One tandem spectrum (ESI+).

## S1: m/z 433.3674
{"data": {"69.0701": [42, "C5H9+"],"71.0858": 28,"76.8848": 25,"81.0701": 31,"95.0855": [62, "C7H11+"],"109.0648": [53, "C7H9O+"],"109.1011": [60, "C8H13+"],"119.0851": 32,"123.0806": [125, "C8H11O+"],"123.1162": 27,"179.1430": [1000, "C12H19O+"],"433.3675": [937, "C28H49O3+ precursor"]}}
ID: Ion formula C28H49O3+; adduct and structure open. Another ion of the same compound would help confirm this. Confidence 0.94. Eluted at 526 s.

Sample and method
Source given for the study: environmental samples
MS platform: Q Exactive
Method: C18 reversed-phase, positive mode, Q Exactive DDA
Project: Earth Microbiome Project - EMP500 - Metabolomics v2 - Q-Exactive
